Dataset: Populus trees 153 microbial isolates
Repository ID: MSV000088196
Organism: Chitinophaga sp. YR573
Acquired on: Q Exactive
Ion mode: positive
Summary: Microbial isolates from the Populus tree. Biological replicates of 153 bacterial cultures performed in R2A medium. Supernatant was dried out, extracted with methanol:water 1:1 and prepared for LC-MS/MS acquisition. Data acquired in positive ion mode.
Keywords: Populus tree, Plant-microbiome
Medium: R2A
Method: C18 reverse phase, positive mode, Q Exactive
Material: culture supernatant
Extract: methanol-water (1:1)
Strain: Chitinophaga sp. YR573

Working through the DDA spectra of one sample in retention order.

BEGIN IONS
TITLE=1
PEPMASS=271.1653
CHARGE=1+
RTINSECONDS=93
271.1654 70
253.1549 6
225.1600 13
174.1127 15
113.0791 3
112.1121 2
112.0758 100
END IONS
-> Fragment formulas: 225.1600 C12H21N2O2+, 174.1127 C8H16NO3+, 112.0758 C6H10NO+. Ion C13H23N2O4+, likely [M+H]+ of C13H22N2O4; structure open. Likely class: Carboxylic acids and derivatives. Estimated probability 0.98.

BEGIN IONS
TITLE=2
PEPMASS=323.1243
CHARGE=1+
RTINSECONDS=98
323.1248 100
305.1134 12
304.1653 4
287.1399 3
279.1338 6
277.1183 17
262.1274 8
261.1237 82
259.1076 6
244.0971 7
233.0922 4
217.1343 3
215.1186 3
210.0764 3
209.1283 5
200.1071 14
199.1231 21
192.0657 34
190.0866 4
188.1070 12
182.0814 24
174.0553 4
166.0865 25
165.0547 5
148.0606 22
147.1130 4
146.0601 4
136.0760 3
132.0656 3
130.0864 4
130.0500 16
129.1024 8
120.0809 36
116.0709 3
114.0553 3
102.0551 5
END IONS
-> Peaks explained: 261.1237 C14H17N2O3+, 192.0657 C10H10NO3+, 182.0814 C9H12NO3+, 166.0865 C9H12NO2+, 148.0606 C5H10NO4+, 120.0809 C8H10N+. Ion C15H19N2O6+, likely [M+H]+ of C15H18N2O6; structure open. Estimated probability 0.84.

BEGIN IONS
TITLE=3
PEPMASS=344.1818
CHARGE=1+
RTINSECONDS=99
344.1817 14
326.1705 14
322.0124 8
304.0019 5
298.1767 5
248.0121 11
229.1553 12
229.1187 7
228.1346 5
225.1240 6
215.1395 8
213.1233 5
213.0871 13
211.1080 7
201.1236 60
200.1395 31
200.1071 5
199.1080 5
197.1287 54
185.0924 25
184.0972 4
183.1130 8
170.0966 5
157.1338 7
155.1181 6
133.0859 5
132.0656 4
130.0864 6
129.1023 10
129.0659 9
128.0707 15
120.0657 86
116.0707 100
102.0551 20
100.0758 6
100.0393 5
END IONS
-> Fragments: 201.1236 C9H17N2O3+, 120.0657 C4H10NO3+, 116.0707 C5H10NO2+. Ion C15H26N3O6+, likely [M+H]+ of C15H25N3O6; structure open. Estimated probability 0.97.

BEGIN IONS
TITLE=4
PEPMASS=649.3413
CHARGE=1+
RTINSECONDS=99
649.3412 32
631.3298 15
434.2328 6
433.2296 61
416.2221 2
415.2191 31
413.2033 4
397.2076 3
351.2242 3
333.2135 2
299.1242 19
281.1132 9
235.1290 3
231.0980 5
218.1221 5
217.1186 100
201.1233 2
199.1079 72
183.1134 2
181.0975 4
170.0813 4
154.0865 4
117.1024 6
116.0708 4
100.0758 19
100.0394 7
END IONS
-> Fragments: 299.1242 C13H19N2O6+, 217.1186 C9H17N2O4+, 199.1079 C9H15N2O3+, 100.0758 C5H10NO+. Ion C27H49N6O12+, likely [M+H]+ of C27H48N6O12; structure open. Likely class: Macrolactams. Estimated probability 0.94.

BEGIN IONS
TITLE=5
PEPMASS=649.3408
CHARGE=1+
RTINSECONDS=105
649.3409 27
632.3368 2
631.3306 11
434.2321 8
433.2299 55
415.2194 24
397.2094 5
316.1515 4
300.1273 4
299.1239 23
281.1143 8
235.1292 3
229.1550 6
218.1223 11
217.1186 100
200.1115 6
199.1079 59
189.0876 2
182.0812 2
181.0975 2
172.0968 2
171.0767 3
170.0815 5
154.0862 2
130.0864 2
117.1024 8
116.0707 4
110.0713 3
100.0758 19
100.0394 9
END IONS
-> Main product ions: 299.1239 C13H19N2O6+, 217.1186 C9H17N2O4+, 199.1079 C9H15N2O3+, 100.0758 C5H10NO+. Ion C27H49N6O12+, likely [M+H]+ of C27H48N6O12; structure open. Likely class: Macrolactams. Estimated probability 0.94.

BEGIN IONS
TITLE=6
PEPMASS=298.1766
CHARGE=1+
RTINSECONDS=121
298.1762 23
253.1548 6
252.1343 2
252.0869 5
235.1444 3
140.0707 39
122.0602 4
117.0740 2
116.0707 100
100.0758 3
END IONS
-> Fragments: 253.1548 C13H21N2O3+, 140.0707 C7H10NO2+, 116.0707 C5H10NO2+. Ion formula C14H24N3O4+; adduct and structure open. Estimated probability 0.96.

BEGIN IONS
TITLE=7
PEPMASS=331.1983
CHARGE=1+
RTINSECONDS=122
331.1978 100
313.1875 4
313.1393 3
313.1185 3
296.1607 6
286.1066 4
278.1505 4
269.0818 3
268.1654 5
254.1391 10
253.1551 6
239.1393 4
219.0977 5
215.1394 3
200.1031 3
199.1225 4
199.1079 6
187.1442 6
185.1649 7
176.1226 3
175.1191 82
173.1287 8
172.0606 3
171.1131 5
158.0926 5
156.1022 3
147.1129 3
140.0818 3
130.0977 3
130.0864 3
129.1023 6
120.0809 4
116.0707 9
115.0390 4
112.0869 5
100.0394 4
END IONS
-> Fragment formulas: 254.1391 C13H20NO4+, 175.1191 C6H15N4O2+. Ion C14H27N4O5+, likely [M+H]+ of C14H26N4O5; structure open. Estimated probability 0.90.

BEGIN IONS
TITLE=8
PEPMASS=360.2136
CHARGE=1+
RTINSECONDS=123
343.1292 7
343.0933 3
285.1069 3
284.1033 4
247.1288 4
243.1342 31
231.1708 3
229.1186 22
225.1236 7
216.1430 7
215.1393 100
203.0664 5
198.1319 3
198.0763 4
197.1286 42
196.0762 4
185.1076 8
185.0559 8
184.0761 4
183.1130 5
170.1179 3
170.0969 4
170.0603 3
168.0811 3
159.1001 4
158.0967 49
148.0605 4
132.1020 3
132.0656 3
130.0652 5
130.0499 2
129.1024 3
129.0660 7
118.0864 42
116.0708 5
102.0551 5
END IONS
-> Fragments: 215.1393 C10H19N2O3+, 158.0967 C11H12N+, 118.0864 C5H12NO2+. Ion C16H30N3O6+, likely [M+H]+ of C16H29N3O6; structure open. Estimated probability 0.99.

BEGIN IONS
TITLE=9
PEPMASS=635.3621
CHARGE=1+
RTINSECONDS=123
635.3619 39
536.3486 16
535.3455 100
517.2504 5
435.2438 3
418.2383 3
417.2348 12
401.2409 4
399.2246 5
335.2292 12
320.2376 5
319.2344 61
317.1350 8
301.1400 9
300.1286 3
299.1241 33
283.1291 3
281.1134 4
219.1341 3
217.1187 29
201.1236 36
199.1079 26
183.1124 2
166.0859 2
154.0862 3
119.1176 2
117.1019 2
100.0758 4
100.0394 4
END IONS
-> Peaks explained: 535.3455 C23H47N6O8+, 319.2344 C14H31N4O4+, 299.1241 C13H19N2O6+, 217.1187 C9H17N2O4+, 201.1236 C9H17N2O3+, 199.1079 C9H15N2O3+. Ion C27H51N6O11+, likely [M+H]+ of C27H50N6O11; structure open. Estimated probability 0.98.

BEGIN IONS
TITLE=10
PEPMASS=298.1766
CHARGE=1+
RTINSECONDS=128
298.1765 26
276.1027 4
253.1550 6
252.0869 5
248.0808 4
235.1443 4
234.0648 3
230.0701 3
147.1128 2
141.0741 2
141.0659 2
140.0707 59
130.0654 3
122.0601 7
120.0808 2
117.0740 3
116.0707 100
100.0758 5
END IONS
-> Fragments: 140.0707 C7H10NO2+, 116.0707 C5H10NO2+. Ion formula C14H24N3O4+; adduct and structure open. Estimated probability 0.96.

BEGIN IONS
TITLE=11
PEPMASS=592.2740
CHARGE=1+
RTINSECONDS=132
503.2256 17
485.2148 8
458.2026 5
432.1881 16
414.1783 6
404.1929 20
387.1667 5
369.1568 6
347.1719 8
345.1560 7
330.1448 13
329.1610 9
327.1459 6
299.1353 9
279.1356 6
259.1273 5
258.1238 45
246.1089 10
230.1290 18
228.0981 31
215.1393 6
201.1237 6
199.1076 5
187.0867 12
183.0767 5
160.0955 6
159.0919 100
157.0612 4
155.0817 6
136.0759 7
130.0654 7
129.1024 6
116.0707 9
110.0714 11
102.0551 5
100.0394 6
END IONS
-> Main product ions: 258.1238 C14H16N3O2+, 159.0919 C10H11N2+. Ion C26H38N7O9+, likely [M+H]+ of C26H37N7O9; structure open. Estimated probability 0.98.

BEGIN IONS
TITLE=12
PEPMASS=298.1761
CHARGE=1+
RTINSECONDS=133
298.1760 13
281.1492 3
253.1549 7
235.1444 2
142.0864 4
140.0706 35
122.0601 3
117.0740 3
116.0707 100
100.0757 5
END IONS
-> Fragments: 253.1549 C13H21N2O3+, 140.0706 C7H10NO2+, 116.0707 C5H10NO2+, 100.0757 C5H10NO+. Ion formula C14H24N3O4+; adduct and structure open. Estimated probability 0.96.

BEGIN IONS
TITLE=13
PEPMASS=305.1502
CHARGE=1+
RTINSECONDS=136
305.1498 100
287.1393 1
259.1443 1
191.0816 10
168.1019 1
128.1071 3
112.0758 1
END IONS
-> Main product ions: 287.1393 C16H19N2O3+, 259.1443 C15H19N2O2+, 191.0816 C10H11N2O2+, 168.1019 C9H14NO2+, 128.1071 C7H14NO+, 112.0758 C6H10NO+. Ion formula probably C16H21N2O4+. Estimated probability 0.72.

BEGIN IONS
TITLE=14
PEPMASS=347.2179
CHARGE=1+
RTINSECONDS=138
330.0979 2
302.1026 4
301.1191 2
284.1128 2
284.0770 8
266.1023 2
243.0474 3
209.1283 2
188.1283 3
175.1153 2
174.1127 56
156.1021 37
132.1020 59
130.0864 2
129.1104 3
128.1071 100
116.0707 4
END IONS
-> Peaks explained: 174.1127 C8H16NO3+, 132.1020 C6H14NO2+, 128.1071 C7H14NO+. Ion formula C16H31N2O6+; adduct and structure open. Estimated probability 1.00.

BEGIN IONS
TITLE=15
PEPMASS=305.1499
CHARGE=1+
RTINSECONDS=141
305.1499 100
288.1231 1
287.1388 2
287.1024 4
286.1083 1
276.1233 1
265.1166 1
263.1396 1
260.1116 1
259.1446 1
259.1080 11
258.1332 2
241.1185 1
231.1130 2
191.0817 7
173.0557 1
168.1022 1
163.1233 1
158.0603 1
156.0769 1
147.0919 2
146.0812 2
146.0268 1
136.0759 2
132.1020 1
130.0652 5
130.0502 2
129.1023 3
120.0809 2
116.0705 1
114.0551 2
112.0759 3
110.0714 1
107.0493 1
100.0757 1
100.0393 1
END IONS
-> Ion formula C16H21N2O4+; adduct and structure open. Estimated probability 0.94.

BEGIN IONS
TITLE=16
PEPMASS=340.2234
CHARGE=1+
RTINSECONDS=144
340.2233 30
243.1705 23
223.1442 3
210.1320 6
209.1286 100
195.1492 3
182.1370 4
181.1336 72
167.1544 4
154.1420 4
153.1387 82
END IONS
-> Assigned ions: 243.1705 C12H23N2O3+, 209.1286 C11H17N2O2+, 181.1336 C10H17N2O+, 153.1387 C9H17N2+. Ion C17H30N3O4+, likely [M+H]+ of C17H29N3O4; structure open. Estimated probability 0.98.

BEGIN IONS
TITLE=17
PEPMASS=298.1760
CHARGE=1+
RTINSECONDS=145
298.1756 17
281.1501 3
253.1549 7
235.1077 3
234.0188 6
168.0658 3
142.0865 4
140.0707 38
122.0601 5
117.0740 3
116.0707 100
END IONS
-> Assigned ions: 253.1549 C13H21N2O3+, 140.0707 C7H10NO2+, 116.0707 C5H10NO2+. Ion formula C14H24N3O4+; adduct and structure open. Estimated probability 0.96.

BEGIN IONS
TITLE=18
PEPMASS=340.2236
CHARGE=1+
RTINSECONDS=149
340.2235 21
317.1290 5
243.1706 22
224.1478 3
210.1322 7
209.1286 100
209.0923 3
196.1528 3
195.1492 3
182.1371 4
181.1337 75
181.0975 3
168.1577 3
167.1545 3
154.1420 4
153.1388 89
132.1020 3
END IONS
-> Assigned ions: 243.1706 C12H23N2O3+, 209.1286 C11H17N2O2+, 181.1337 C10H17N2O+, 153.1388 C9H17N2+. Ion C17H30N3O4+, likely [M+H]+ of C17H29N3O4; structure open. Estimated probability 0.98.
